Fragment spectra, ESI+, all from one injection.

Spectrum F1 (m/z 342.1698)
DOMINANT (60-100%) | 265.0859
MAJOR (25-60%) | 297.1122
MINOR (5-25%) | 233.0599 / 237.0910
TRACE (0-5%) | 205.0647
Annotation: Ion C20H24NO4+, likely [M]+ of C20H24NO4; structure open. Likely class: Aporphines. Retention 4.2 min.
Peaks:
  237.0910 C16H13O2+
  265.0859 C17H13O3+ loss of C3H11NO
  297.1122 C18H17O4+ loss of C2H7N
Ranked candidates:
  0.19 Magnoflorine, COc1cc2c3c(c1[O-])-c1c(ccc(OC)c1O)CC3[N+](C)(C)CC2 as [M+H]+
  0.04 COc1cc2c(cc1O)CC1c3c(cc(O)c(OC)c3-2)CC[N+]1(C)C as [M]+
  0.04 CCN1CCc2cc(OC)c(O)c3c2C1Cc1cc(O)c(OC)cc1-3 as [M+H]+
  0.03 CCN1CCc2cc(O)c(OC)c3c2C1Cc1cc(O)c(OC)cc1-3 as [M+H]+
  0.03 COc1cc2c(cc1O)-c1c(O)c(OC)cc3c1C(C2)[N+](C)(C)CC3 as [M]+ (in silico)
  0.67 other

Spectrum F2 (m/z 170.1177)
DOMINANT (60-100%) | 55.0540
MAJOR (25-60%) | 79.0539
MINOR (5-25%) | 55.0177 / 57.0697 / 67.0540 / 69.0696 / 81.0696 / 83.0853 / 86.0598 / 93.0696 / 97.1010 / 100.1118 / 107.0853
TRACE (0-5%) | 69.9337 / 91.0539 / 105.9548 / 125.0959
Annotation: Ion formula C9H16NO2+; adduct and structure open. Retention 4.2 min.
Peaks:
  55.0177 C3H3O+
  55.0540 C4H7+
  57.0697 C4H9+
  67.0540 C5H7+
  69.0696 C5H9+
  79.0539 C6H7+ loss of C3H9NO2
  81.0696 C6H9+ loss of C3H7NO2
  83.0853 C6H11+ loss of C3H5NO2
  86.0598 C4H8NO+ loss of C5H8O
  91.0539 C7H7+ loss of C2H9NO2
  93.0696 C7H9+ loss of C2H7NO2
  97.1010 C7H13+ loss of C2H3NO2
  100.1118 C6H14N+ loss of C3H2O2
  107.0853 C8H11+ loss of CH5NO2

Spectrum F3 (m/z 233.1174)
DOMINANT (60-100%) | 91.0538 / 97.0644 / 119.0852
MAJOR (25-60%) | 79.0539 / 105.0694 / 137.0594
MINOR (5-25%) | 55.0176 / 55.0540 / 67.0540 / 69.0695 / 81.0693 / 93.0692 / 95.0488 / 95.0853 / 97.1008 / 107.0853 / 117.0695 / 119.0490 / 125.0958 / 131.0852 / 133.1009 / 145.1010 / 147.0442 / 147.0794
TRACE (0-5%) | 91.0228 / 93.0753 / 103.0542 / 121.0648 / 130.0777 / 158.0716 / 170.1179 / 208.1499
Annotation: Ion formula C14H17O3+; adduct and structure open. Retention 4.3 min.
Peaks:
  55.0176 C3H3O+
  55.0540 C4H7+
  67.0540 C5H7+
  69.0695 C5H9+
  79.0539 C6H7+
  81.0693 C6H9+
  91.0538 C7H7+
  93.0692 C7H9+
  95.0488 C6H7O+
  95.0853 C7H11+
  97.0644 C6H9O+
  97.1008 C7H13+
  105.0694 C8H9+
  107.0853 C8H11+
  117.0695 C9H9+
  119.0490 C8H7O+
  119.0852 C9H11+
  121.0648 C8H9O+
  125.0958 C8H13O+
  131.0852 C10H11+
  133.1009 C10H13+
  137.0594 C8H9O2+ loss of C6H8O
  145.1010 C11H13+ loss of C3H4O3
  147.0442 C9H7O2+ loss of C5H10O
  147.0794 C10H11O+ loss of C4H6O2

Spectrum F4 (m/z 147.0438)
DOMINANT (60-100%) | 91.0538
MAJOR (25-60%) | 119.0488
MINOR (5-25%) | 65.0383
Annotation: Ion formula C9H7O2+; adduct and structure open. May be an in-source fragment. Retention 4.3 min.
Peaks:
  65.0383 C5H5+ loss of C4H2O2
  91.0538 C7H7+ loss of C2O2
  119.0488 C8H7O+ loss of CO

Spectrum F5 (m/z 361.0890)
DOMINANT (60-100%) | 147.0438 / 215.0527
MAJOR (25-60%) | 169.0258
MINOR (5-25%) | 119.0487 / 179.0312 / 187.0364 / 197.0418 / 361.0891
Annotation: Level 3: C16H18O8 | [M+Na]+ | 1,3,4-trihydroxy-5-[(E)-3-(4-hydroxyphenyl)prop-2-enoyl]oxycyclohexane-1-carboxylic acid or isomer | O=C(C=Cc1ccc(O)cc1)OC1CC(O)(C(=O)O)CC(O)C1O. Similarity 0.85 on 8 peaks. Retention 4.3 min.
Peaks:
  119.0487 C8H7O+
  147.0438 C9H7O2+
  169.0258 C9H6NaO2+
  179.0312 C7H8NaO4+
  187.0364 C9H8NaO3+
  197.0418 C7H10NaO5+
  215.0527 C7H12NaO6+
  361.0891 C16H18NaO8+ (precursor)

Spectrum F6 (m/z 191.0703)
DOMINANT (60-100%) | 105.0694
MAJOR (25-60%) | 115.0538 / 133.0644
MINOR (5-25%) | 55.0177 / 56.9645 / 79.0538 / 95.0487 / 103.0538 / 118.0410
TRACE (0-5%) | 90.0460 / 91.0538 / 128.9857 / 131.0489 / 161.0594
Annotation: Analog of 6-Methylcoumarin (Cc1ccc2oc(=O)ccc2c1); mass difference +30.0106, +CH2O. Likely C11H10O3, observed as [M+H]+. The scaffold is a hypothesis. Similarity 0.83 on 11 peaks. Retention 4.4 min.
Peaks:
  79.0538 C6H7+
  91.0538 C7H7+
  95.0487 C6H7O+ loss of C5H4O2
  103.0538 C8H7+ loss of C3H4O3
  105.0694 C8H9+ loss of C3H2O3
  115.0538 C9H7+ loss of C2H4O3
  118.0410 C8H6O+•
  131.0489 C9H7O+ loss of C2H4O2
  133.0644 C9H9O+ loss of C2H2O2
  161.0594 C10H9O2+ loss of CH2O

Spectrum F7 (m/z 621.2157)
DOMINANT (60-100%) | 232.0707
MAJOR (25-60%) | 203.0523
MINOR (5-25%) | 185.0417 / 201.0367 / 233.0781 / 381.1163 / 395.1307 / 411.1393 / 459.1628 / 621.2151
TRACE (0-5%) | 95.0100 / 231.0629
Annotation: Ion C28H38NaO14+, likely [M+Na]+ of C28H38O14; structure open. Retention 4.4 min.
Peaks:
  185.0417 C6H10NaO5+
  201.0367 C6H10NaO6+
  203.0523 C6H12NaO6+
  232.0707 C11H13NaO4+•
  233.0781 C11H14NaO4+
  381.1163 C18H21O9+
  395.1307 C17H24NaO9+
  411.1393 C21H24NaO7+
  621.2151 C28H38NaO14+ (precursor)
Ranked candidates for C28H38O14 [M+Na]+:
  0.49 COc1cc(C(OC2OC(CO)C(O)C(O)C2O)C(CO)Oc2c(OC)cc(C=CCO)cc2OC)cc(OC)c1O
  0.10 COc1cc(C(O)C(COC2OC(CO)C(O)C(O)C2O)Oc2c(OC)cc(CC=CO)cc2OC)cc(OC)c1O
  0.04 COc1cc(C(O)C(COC2C(O)OC(CO)C(O)C2O)Oc2c(OC)cc(C=CCO)cc2OC)cc(OC)c1O
  0.37 other

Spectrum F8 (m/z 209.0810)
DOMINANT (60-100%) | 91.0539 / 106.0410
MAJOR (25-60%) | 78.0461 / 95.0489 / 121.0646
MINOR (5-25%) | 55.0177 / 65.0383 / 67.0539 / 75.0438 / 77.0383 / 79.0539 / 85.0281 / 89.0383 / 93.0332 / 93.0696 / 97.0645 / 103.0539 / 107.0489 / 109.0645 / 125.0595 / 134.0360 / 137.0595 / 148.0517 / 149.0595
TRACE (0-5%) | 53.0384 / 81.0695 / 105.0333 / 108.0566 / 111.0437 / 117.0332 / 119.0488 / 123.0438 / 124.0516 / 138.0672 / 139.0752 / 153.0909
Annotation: Ion formula C11H13O4+; adduct and structure open. Retention 4.4 min.
Peaks:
  55.0177 C3H3O+
  65.0383 C5H5+
  67.0539 C5H7+
  75.0438 C3H7O2+
  77.0383 C6H5+
  78.0461 C6H6+•
  79.0539 C6H7+
  85.0281 C4H5O2+
  89.0383 C7H5+
  91.0539 C7H7+
  93.0332 C6H5O+
  93.0696 C7H9+
  95.0489 C6H7O+
  97.0645 C6H9O+
  103.0539 C8H7+
  105.0333 C7H5O+
  106.0410 C7H6O+•
  107.0489 C7H7O+
  109.0645 C7H9O+
  111.0437 C6H7O2+ loss of C5H6O2
  117.0332 C8H5O+ loss of C3H8O3
  121.0646 C8H9O+ loss of C3H4O3
  125.0595 C7H9O2+ loss of C4H4O2
  134.0360 C8H6O2+•
  137.0595 C8H9O2+ loss of C3H4O2
  149.0595 C9H9O2+ loss of C2H4O2

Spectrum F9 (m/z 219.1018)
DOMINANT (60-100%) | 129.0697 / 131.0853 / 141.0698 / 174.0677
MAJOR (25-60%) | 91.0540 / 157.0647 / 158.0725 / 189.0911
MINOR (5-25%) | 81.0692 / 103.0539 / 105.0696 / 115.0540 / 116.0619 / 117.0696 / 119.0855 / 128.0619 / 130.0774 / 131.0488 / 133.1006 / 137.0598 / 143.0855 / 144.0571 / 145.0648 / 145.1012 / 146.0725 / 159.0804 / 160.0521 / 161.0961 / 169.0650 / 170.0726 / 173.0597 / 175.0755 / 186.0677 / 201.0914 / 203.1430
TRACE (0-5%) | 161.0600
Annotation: Ion formula C13H15O3+; adduct and structure open. Retention 4.4 min.
Peaks:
  81.0692 C6H9+
  91.0540 C7H7+
  103.0539 C8H7+
  105.0696 C8H9+
  115.0540 C9H7+
  117.0696 C9H9+
  119.0855 C9H11+
  128.0619 C10H8+•
  129.0697 C10H9+ loss of C3H6O3
  131.0488 C9H7O+ loss of C4H8O2
  131.0853 C10H11+ loss of C3H4O3
  133.1006 C10H13+ loss of C3H2O3
  137.0598 C8H9O2+ loss of C5H6O
  141.0698 C11H9+ loss of C2H6O3
  143.0855 C11H11+ loss of C2H4O3
  145.0648 C10H9O+ loss of C3H6O2
  145.1012 C11H13+ loss of C2H2O3
  146.0725 C10H10O+•
  157.0647 C11H9O+ loss of C2H6O2
  158.0725 C11H10O+•
  159.0804 C11H11O+ loss of C2H4O2
  161.0600 C10H9O2+ loss of C3H6O
  161.0961 C11H13O+ loss of C2H2O2
  169.0650 C12H9O+ loss of CH6O2
  173.0597 C11H9O2+ loss of C2H6O
  174.0677 C11H10O2+•
  175.0755 C11H11O2+ loss of C2H4O
  186.0677 C12H10O2+•
  189.0911 C12H13O2+ loss of CH2O

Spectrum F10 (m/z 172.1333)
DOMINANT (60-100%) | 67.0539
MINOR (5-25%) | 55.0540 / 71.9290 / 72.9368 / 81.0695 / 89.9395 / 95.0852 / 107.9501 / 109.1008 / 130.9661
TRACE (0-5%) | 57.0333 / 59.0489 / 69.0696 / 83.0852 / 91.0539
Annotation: Ion formula C9H18NO2+; adduct and structure open. Retention 4.4 min.
Peaks:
  55.0540 C4H7+
  67.0539 C5H7+
  81.0695 C6H9+ loss of C3H9NO2
  95.0852 C7H11+ loss of C2H7NO2
  109.1008 C8H13+ loss of CH5NO2

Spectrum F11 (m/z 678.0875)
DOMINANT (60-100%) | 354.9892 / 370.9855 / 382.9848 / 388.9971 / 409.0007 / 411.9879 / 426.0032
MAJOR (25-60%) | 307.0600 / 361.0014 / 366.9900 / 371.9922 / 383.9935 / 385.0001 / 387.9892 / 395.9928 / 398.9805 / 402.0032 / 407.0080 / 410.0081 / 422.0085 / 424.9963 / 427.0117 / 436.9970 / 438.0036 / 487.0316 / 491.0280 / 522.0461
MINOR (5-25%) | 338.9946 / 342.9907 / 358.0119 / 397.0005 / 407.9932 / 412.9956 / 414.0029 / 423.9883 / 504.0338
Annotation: Not annotated. Retention 4.5 min.

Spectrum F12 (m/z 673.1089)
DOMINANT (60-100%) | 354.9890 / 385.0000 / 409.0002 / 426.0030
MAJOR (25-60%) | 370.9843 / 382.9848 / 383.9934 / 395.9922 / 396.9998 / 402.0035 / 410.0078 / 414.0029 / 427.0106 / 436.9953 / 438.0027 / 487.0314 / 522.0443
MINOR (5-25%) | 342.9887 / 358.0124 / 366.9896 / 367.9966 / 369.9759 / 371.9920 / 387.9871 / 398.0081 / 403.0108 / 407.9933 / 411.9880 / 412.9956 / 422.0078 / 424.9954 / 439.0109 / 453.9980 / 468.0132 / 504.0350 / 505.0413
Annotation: Not annotated. Retention 4.5 min.

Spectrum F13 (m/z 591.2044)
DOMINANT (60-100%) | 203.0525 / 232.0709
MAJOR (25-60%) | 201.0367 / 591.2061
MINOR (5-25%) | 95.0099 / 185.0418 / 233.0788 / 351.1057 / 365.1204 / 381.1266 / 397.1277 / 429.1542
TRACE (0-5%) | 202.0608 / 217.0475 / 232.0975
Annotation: Level 3: related to the [M+Na]+ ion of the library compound, COc1ccc(C(OC2OC(CO)C(O)C(O)C2O)C(CO)Oc2ccc(C=CCO)cc2OC)cc1O, with +CH2O (+30.0106 Da). That gives C27H36O13 ([M+Na]+). The link is tentative. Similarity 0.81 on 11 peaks. Retention 4.5 min.
Peaks:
  185.0418 C6H10NaO5+
  201.0367 C6H10NaO6+
  203.0525 C6H12NaO6+
  232.0709 C11H13NaO4+•
  365.1204 C16H22NaO8+
  591.2061 C27H36NaO13+ (precursor)

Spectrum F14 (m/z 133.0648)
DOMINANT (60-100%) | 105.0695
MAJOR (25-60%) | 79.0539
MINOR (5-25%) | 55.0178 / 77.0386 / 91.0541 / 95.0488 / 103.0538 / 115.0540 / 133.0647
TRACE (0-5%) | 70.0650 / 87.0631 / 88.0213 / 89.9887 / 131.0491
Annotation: Ion formula C9H9O+; adduct and structure open. Retention 4.5 min.
Peaks:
  55.0178 C3H3O+ loss of C6H6
  77.0386 C6H5+ loss of C3H4O
  79.0539 C6H7+ loss of C3H2O
  91.0541 C7H7+ loss of C2H2O
  95.0488 C6H7O+ loss of C3H2
  103.0538 C8H7+ loss of CH2O
  105.0695 C8H9+ loss of CO
  115.0540 C9H7+ loss of H2O
  133.0647 C9H9O+ (precursor)

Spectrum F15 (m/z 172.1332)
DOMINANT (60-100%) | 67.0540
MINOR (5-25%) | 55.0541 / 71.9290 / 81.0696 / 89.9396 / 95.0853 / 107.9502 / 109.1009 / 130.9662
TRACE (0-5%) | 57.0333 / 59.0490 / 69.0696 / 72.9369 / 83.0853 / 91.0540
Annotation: Ion formula C9H18NO2+; adduct and structure open. Retention 4.5 min.
Peaks:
  55.0541 C4H7+
  59.0490 C3H7O+
  67.0540 C5H7+
  81.0696 C6H9+ loss of C3H9NO2
  95.0853 C7H11+ loss of C2H7NO2
  109.1009 C8H13+ loss of CH5NO2

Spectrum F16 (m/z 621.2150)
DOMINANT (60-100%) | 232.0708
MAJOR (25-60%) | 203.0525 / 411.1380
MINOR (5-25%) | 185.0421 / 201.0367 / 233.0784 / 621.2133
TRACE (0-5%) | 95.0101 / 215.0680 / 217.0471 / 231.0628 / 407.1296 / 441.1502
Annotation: Ion C28H38NaO14+, likely [M+Na]+ of C28H38O14; structure open. Retention 4.6 min.
Peaks:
  95.0101 C3H4NaO2+
  185.0421 C6H10NaO5+
  201.0367 C6H10NaO6+
  203.0525 C6H12NaO6+
  215.0680 C11H12NaO3+
  231.0628 C11H12NaO4+
  232.0708 C11H13NaO4+•
  233.0784 C11H14NaO4+
  407.1296 C18H24NaO9+
  441.1502 C22H26NaO8+
  621.2133 C28H38NaO14+ (precursor)
Ranked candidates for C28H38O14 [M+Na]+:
  0.49 COc1cc(C(OC2OC(CO)C(O)C(O)C2O)C(CO)Oc2c(OC)cc(C=CCO)cc2OC)cc(OC)c1O
  0.10 COc1cc(C(O)C(COC2OC(CO)C(O)C(O)C2O)Oc2c(OC)cc(CC=CO)cc2OC)cc(OC)c1O
  0.04 COc1cc(C(O)C(COC2C(O)OC(CO)C(O)C2O)Oc2c(OC)cc(C=CCO)cc2OC)cc(OC)c1O
  0.37 other

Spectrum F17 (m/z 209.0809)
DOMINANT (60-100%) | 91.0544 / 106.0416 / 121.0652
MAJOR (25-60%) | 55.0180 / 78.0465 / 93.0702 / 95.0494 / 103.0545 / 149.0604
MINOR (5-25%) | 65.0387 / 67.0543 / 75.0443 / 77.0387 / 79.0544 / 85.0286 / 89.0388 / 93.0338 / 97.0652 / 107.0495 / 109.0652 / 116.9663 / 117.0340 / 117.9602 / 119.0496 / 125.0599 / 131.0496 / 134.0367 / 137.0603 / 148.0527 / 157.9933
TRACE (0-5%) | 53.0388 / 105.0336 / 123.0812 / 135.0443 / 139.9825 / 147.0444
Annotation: Ion formula C11H13O4+; adduct and structure open. Retention 4.6 min.
Peaks:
  53.0388 C4H5+
  55.0180 C3H3O+
  65.0387 C5H5+
  67.0543 C5H7+
  75.0443 C3H7O2+
  77.0387 C6H5+
  78.0465 C6H6+•
  79.0544 C6H7+
  85.0286 C4H5O2+
  89.0388 C7H5+
  91.0544 C7H7+
  93.0338 C6H5O+
  93.0702 C7H9+
  95.0494 C6H7O+
  97.0652 C6H9O+
  103.0545 C8H7+
  105.0336 C7H5O+
  106.0416 C7H6O+•
  107.0495 C7H7O+
  109.0652 C7H9O+
  117.0340 C8H5O+ loss of C3H8O3
  119.0496 C8H7O+ loss of C3H6O3
  121.0652 C8H9O+ loss of C3H4O3
  125.0599 C7H9O2+ loss of C4H4O2
  131.0496 C9H7O+ loss of C2H6O3
  134.0367 C8H6O2+•
  135.0443 C8H7O2+ loss of C3H6O2
  147.0444 C9H7O2+ loss of C2H6O2

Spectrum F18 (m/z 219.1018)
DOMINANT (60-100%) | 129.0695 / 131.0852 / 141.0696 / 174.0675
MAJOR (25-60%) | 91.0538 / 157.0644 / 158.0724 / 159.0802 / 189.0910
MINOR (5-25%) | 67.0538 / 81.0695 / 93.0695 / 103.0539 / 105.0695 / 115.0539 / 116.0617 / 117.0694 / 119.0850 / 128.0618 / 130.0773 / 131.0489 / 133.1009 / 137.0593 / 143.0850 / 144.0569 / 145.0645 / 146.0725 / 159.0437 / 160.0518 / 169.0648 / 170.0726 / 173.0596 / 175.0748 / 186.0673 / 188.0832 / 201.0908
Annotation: Ion formula C13H15O3+; adduct and structure open. May be an in-source fragment. Retention 4.6 min.
Peaks:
  67.0538 C5H7+
  81.0695 C6H9+
  91.0538 C7H7+
  93.0695 C7H9+
  103.0539 C8H7+
  105.0695 C8H9+
  115.0539 C9H7+
  117.0694 C9H9+
  119.0850 C9H11+
  128.0618 C10H8+•
  129.0695 C10H9+ loss of C3H6O3
  131.0489 C9H7O+ loss of C4H8O2
  131.0852 C10H11+ loss of C3H4O3
  133.1009 C10H13+ loss of C3H2O3
  137.0593 C8H9O2+ loss of C5H6O
  141.0696 C11H9+ loss of C2H6O3
  143.0850 C11H11+ loss of C2H4O3
  144.0569 C10H8O+•
  145.0645 C10H9O+ loss of C3H6O2
  146.0725 C10H10O+•
  157.0644 C11H9O+ loss of C2H6O2
  158.0724 C11H10O+•
  159.0437 C10H7O2+ loss of C3H8O
  159.0802 C11H11O+ loss of C2H4O2
  160.0518 C10H8O2+•
  169.0648 C12H9O+ loss of CH6O2
  170.0726 C12H10O+•
  173.0596 C11H9O2+ loss of C2H6O
  174.0675 C11H10O2+•
  175.0748 C11H11O2+ loss of C2H4O
  186.0673 C12H10O2+•
  189.0910 C12H13O2+ loss of CH2O
  201.0908 C13H13O2+ loss of H2O

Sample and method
Source: Piper nigrum
Study design: Test dataset for a metabolomics workshop on feature-based molecular networking. Extracts of three Piper species were analysed by untargeted LC-MS/MS with blanks and system suitability runs.
Method: Orbitrap ID-X, LC-MS/MS
Project: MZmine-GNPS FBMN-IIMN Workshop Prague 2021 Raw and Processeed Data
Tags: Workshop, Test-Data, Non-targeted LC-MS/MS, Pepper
